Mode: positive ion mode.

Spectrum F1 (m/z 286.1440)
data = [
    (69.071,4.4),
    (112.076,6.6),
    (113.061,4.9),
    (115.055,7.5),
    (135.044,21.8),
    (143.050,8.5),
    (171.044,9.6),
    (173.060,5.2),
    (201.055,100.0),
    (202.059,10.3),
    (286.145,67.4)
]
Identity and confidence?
C17H19NO3, seen as [M+H]+. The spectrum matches Piperine, O=C(C=CC=Cc1ccc2c(c1)OCO2)N1CCCCC1 (MSI level 2). (Alkaloids and derivatives). Eluted at 2.1 min.
Peak formulas, by exact mass: 69.071 = C5H9+; 112.076 = C6H10NO+ (*C(=O)N1CCCCC1); 115.055 = C9H7+; 135.044 = C8H7O2+; 143.050 = C10H7O+; 171.044 = C11H7O2+; 173.060 = C11H9O2+ (*C=CC=Cc1ccc2c(c1)OCO2); 201.055 = C12H9O3+ (*C(=O)C=CC=Cc1ccc2c(c1)OCO2); 286.145 = C17H20NO3+ precursor

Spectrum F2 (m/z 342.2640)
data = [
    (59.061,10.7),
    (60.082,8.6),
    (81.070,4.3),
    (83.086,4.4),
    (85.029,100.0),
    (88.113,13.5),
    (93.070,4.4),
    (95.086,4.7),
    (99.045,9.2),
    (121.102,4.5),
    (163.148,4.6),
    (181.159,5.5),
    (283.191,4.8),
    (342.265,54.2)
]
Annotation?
Level 3: CAR 12:1 | C19H35NO4 | [M+H]+. Eluted at 2.1 min.
Peak formulas, by exact mass: 60.082 = C3H10N+; 81.070 = C6H9+; 83.086 = C6H11+; 85.029 = C4H5O2+; 88.113 = C5H14N+; 93.070 = C7H9+; 95.086 = C7H11+; 99.045 = C5H7O2+; 121.102 = C9H13+; 163.148 = C12H19+; 181.159 = C12H21O+; 283.191 = C16H27O4+ (loss of C3H9N); 342.265 = C19H36NO4+ precursor

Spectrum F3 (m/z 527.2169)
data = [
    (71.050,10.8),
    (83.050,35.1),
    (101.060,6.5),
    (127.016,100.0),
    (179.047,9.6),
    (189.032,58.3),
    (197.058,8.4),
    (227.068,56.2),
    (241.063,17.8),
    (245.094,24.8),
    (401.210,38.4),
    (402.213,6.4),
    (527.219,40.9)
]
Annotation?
Ion C22H41O10P2+, likely [M+H]+ of C22H40O10P2; structure open. Confidence 0.91. Eluted at 2.1 min.
Peak formulas, by exact mass: 71.050 = C4H7O+; 83.050 = C5H7O+; 101.060 = C5H9O2+; 127.016 = C2H8O4P+; 179.047 = C6H12O4P+; 189.032 = C7H10O4P+; 197.058 = C6H14O5P+; 227.068 = C7H16O6P+; 241.063 = C11H14O4P+; 245.094 = C11H18O4P+; 401.210 = C20H34O6P+; 527.219 = C22H41O10P2+ precursor
Structure candidates for C22H40O10P2 [M+H]+, most likely first: COP(=O)(OC)OCC(CO)(CO)COP(=O)(OC)Oc1ccc(C(C)(C)C)cc1C(C)(C)C (in silico), p=0.13; COP(=O)(OC)OCC(CO)(CO)COP(=O)(OC)Oc1c(C(C)(C)C)cccc1C(C)(C)C (in silico), p=0.04; other, p=0.83

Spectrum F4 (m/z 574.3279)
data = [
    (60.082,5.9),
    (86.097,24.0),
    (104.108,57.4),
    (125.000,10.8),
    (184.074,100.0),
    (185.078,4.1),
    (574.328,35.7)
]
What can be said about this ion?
Composition C26H54ClNO8P+; not identified further. Confidence 0.90. Eluted at 2.2 min.
Peak formulas, by exact mass: 60.082 = C3H10N+; 86.097 = C5H12N+; 104.108 = C5H14NO+; 574.328 = C26H54ClNO8P+ precursor
Structure candidates for C26H54ClNO8P [M]+, most likely first: CCCCCCCCC(O)C(Cl)CCCCCCCC(=O)OC(CO)CO[P+]([O-])(O)OCC[N+](C)(C)C, p=0.14; other, p=0.86

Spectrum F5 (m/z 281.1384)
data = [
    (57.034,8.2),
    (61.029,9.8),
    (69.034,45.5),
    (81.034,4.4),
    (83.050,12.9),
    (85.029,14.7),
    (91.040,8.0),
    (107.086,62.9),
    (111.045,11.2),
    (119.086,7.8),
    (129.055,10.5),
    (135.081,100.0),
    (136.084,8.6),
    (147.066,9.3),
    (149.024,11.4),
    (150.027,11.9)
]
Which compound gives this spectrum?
Composition C15H21O5+; not identified further. Confidence 1.00. Eluted at 2.2 min.
Peak formulas, by exact mass: 57.034 = C3H5O+; 61.029 = C2H5O2+; 69.034 = C4H5O+; 81.034 = C5H5O+; 83.050 = C5H7O+; 85.029 = C4H5O2+; 91.040 = C3H7O3+; 107.086 = C8H11+; 111.045 = C6H7O2+; 119.086 = C9H11+; 129.055 = C6H9O3+; 135.081 = C9H11O+; 147.066 = C6H11O4+; 149.024 = C8H5O3+
Structure candidates for C15H22O6 [M+H-H2O]+, most likely first: Cc1ccc(C2OC(CO)C(O)C(C(O)CO)O2)cc1C, p=0.27; Cc1ccc(C2OCC(O)C(C(O)C(O)CO)O2)cc1C, p=0.09; Cc1ccc(C2OCC(O)C(C(O)C(O)CO)O2)c(C)c1, p=0.07; other, p=0.57

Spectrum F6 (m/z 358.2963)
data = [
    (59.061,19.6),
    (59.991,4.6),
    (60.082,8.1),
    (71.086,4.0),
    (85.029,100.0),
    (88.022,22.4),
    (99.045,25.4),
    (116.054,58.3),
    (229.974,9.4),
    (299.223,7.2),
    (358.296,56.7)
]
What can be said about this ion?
CAR 13:0, C20H39NO4, [M+H]+; acylcarnitine by its class-specific fragments. Eluted at 2.5 min.
Peak formulas, by exact mass: 60.082 = C3H10N+; 71.086 = C5H11+; 85.029 = C4H5O2+; 99.045 = C5H7O2+; 299.223 = C17H31O4+ (loss of C3H9N); 358.296 = C20H40NO4+ precursor

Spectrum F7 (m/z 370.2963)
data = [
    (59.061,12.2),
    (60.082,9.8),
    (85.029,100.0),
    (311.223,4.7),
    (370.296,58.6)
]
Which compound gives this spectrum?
CAR 14:1, C21H39NO4, [M+H]+; acylcarnitine by its class-specific fragments. Eluted at 2.5 min.
Peak formulas, by exact mass: 60.082 = C3H10N+; 85.029 = C4H5O2+; 311.223 = C18H31O4+ (loss of C3H9N); 370.296 = C21H40NO4+ precursor

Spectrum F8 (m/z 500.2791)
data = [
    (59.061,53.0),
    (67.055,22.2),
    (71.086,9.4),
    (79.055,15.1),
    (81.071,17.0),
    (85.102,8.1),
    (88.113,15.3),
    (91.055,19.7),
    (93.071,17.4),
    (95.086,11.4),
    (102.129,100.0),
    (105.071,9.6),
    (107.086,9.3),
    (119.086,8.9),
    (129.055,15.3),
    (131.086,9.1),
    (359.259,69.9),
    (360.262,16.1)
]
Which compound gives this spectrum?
Lipid: LPE 20:5 (C25H42NO7P, [M+H]+). The chain is known only by its carbons and double bonds. Eluted at 2.6 min.
Peak formulas, by exact mass: 67.055 = C5H7+; 71.086 = C5H11+; 79.055 = C6H7+; 81.071 = C6H9+; 85.102 = C6H13+; 88.113 = C5H14N+; 91.055 = C7H7+; 93.071 = C7H9+; 95.086 = C7H11+; 102.129 = C6H16N+; 105.071 = C8H9+; 107.086 = C8H11+; 119.086 = C9H11+; 129.055 = C6H9O3+; 131.086 = C10H11+; 359.259 = C23H35O3+

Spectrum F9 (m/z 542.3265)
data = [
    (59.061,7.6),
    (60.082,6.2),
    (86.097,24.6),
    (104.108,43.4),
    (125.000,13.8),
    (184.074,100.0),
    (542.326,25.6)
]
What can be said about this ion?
LPC 20:5, C28H48NO7P, [M+H]+; lysophosphatidylcholine by its class-specific fragments. Eluted at 2.7 min.
Peak formulas, by exact mass: 60.082 = C3H10N+; 86.097 = C5H12N+; 104.108 = C5H14NO+; 125.000 = C2H6O4P+; 542.326 = C28H49NO7P+ precursor

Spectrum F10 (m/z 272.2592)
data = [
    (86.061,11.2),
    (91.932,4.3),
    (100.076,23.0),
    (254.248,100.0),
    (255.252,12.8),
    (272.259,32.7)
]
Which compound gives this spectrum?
Ion C16H34NO2+, likely [M+H]+ of C16H33NO2; structure open. Confidence 0.81. Eluted at 2.7 min.
Peak formulas, by exact mass: 86.061 = C4H8NO+; 100.076 = C5H10NO+; 254.248 = C16H32NO+ (loss of H2O); 272.259 = C16H34NO2+ precursor
Structure candidates for C16H33NO2 [M+H]+, most likely first: CCCCCCCCCCCCN1CCOC(O)C1 (in silico), p=0.11; other, p=0.89

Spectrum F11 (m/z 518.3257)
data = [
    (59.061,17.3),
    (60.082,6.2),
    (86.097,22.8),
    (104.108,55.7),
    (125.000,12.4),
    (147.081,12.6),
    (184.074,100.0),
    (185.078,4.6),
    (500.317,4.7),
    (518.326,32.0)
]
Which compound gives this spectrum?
[M+H]+ of LPC 18:3, C26H48NO7P (rule-based lipid annotation). Eluted at 2.8 min.
Peak formulas, by exact mass: 60.082 = C3H10N+; 86.097 = C5H12N+; 104.108 = C5H14NO+; 125.000 = C2H6O4P+; 147.081 = C10H11O+; 500.317 = C26H47NO6P+ (loss of H2O); 518.326 = C26H49NO7P+ precursor

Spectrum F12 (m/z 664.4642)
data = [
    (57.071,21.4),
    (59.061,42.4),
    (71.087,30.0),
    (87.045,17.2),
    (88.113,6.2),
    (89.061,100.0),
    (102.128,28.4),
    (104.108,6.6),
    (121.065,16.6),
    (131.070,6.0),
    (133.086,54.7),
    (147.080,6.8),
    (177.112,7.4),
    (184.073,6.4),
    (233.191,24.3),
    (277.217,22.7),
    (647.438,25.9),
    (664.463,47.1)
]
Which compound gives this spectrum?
Composition C34H66NO11+; not identified further. Confidence 0.99. Eluted at 2.8 min.
Peak formulas, by exact mass: 57.071 = C4H9+; 71.087 = C5H11+; 87.045 = C4H7O2+; 89.061 = C4H9O2+; 121.065 = C8H9O+; 131.070 = C6H11O3+; 133.086 = C6H13O3+; 147.080 = C10H11O+; 177.112 = C8H17O4+; 233.191 = C16H25O+; 277.217 = C18H29O2+; 647.438 = C34H63O11+ (loss of NH3); 664.463 = C34H66NO11+ precursor

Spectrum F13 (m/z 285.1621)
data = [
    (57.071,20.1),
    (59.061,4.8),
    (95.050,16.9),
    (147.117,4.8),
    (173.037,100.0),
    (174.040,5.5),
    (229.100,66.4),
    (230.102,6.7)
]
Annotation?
Ion C15H26O3P+, likely [M+H]+ of C15H25O3P; structure open. Likely class: Benzene and substituted derivatives. Confidence 0.98. Eluted at 2.9 min.
Peak formulas, by exact mass: 57.071 = C4H9+; 147.117 = C11H15+; 173.037 = C7H10O3P+; 229.100 = C11H18O3P+ (loss of C4H8)
Structure candidates for C15H25O3P [M+H]+, most likely first: (2,4-ditert-butylphenoxy)-methylphosphinic acid, CC(C)(C)c1ccc(OP(C)(=O)O)c(C(C)(C)C)c1, p=0.32; (2,4-ditert-butylphenyl) methyl hydrogen phosphite, COP(O)Oc1ccc(C(C)(C)C)cc1C(C)(C)C, p=0.18; other, p=0.50

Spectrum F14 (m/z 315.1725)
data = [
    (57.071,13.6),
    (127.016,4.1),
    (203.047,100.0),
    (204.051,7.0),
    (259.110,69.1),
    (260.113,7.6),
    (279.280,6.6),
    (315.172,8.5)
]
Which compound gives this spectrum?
Ion C16H28O4P+, likely [M+H]+ of C16H27O4P; structure open. Likely class: Organic phosphoric acids and derivatives. Confidence 1.00. Eluted at 3.0 min.
Peak formulas, by exact mass: 57.071 = C4H9+; 127.016 = C2H8O4P+; 203.047 = C8H12O4P+; 259.110 = C12H20O4P+ (loss of C4H8); 315.172 = C16H28O4P+ precursor
Structure candidates for C16H27O4P [M+H]+, most likely first: COP(=O)(OC)Oc1ccc(C(C)(C)C)cc1C(C)(C)C (in silico), p=0.19; other, p=0.81

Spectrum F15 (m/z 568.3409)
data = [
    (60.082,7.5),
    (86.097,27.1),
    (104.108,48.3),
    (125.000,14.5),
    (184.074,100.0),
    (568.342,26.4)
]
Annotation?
Fragments are those of a lysophosphatidylcholine. Mass fits LPC 22:6, C30H50NO7P, as [M+H]+. Eluted at 3.0 min.
Peak formulas, by exact mass: 60.082 = C3H10N+; 86.097 = C5H12N+; 104.108 = C5H14NO+; 125.000 = C2H6O4P+; 568.342 = C30H51NO7P+ precursor

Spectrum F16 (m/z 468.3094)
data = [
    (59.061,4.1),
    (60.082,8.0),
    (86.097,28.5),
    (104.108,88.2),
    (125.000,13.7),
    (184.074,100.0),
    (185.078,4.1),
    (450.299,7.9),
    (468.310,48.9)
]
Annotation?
Lipid: LPC 14:0 (C22H46NO7P, [M+H]+). Branching and the place of the chain on the backbone are not determined. Eluted at 3.0 min.
Peak formulas, by exact mass: 60.082 = C3H10N+; 86.097 = C5H12N+; 104.108 = C5H14NO+; 125.000 = C2H6O4P+; 450.299 = C22H45NO6P+ (loss of H2O); 468.310 = C22H47NO7P+ precursor

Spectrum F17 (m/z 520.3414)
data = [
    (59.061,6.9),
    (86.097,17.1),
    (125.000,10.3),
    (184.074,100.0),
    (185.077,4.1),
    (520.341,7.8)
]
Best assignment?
[M+H]+ of LPC 18:2, C26H50NO7P (rule-based lipid annotation). Eluted at 3.0 min.
Peak formulas, by exact mass: 86.097 = C5H12N+; 125.000 = C2H6O4P+; 520.341 = C26H51NO7P+ precursor

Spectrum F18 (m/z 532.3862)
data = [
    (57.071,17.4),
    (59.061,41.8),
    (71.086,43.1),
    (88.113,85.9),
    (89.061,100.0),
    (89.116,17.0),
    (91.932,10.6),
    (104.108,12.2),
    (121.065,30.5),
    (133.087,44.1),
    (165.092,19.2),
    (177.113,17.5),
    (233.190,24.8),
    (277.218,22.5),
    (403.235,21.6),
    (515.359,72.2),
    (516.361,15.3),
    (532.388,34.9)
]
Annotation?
Composition C28H54NO8+; not identified further. Confidence 0.99. Eluted at 3.0 min.
Peak formulas, by exact mass: 57.071 = C4H9+; 71.086 = C5H11+; 121.065 = C8H9O+; 165.092 = C10H13O2+; 233.190 = C16H25O+; 277.218 = C18H29O2+; 403.235 = C20H35O8+; 515.359 = C28H51O8+ (loss of NH3); 532.388 = C28H54NO8+ precursor

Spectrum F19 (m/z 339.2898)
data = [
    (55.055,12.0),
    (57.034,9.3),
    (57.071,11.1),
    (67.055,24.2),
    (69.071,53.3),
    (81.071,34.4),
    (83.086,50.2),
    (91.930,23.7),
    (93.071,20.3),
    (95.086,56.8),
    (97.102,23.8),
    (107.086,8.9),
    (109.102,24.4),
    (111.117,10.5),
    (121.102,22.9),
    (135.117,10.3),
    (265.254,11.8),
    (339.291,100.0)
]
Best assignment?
Composition C21H39O3+; not identified further. Likely class: Glycerolipids. Confidence 1.00. Eluted at 3.0 min.
Peak formulas, by exact mass: 55.055 = C4H7+; 57.034 = C3H5O+; 57.071 = C4H9+; 67.055 = C5H7+; 69.071 = C5H9+; 81.071 = C6H9+; 83.086 = C6H11+; 93.071 = C7H9+; 95.086 = C7H11+; 97.102 = C7H13+; 107.086 = C8H11+; 109.102 = C8H13+; 111.117 = C8H15+; 121.102 = C9H13+; 135.117 = C10H15+; 265.254 = C18H33O+ (loss of C3H6O2); 339.291 = C21H39O3+ precursor

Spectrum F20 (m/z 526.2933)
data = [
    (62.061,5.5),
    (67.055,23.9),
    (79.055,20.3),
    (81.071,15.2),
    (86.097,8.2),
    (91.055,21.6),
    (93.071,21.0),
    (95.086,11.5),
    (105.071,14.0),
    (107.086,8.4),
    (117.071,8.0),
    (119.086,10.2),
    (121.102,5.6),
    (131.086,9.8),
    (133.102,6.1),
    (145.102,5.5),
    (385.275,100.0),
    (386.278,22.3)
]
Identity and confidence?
LPE 22:6, C27H44NO7P, [M+H]+; lysophosphatidylethanolamine by its class-specific fragments. Eluted at 3.1 min.
Peak formulas, by exact mass: 62.061 = C2H8NO+; 67.055 = C5H7+; 79.055 = C6H7+; 81.071 = C6H9+; 91.055 = C7H7+; 93.071 = C7H9+; 95.086 = C7H11+; 105.071 = C8H9+; 107.086 = C8H11+; 117.071 = C9H9+; 119.086 = C9H11+; 121.102 = C9H13+; 131.086 = C10H11+; 133.102 = C10H13+; 145.102 = C11H13+

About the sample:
Organism: Homo sapiens
Acquired on: Q-Exactive
Preparation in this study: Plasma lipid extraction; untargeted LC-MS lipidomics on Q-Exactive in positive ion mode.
Method: positive mode LC-MS, Q-Exactive
Material: plasma
Clinical group: normal control
Study: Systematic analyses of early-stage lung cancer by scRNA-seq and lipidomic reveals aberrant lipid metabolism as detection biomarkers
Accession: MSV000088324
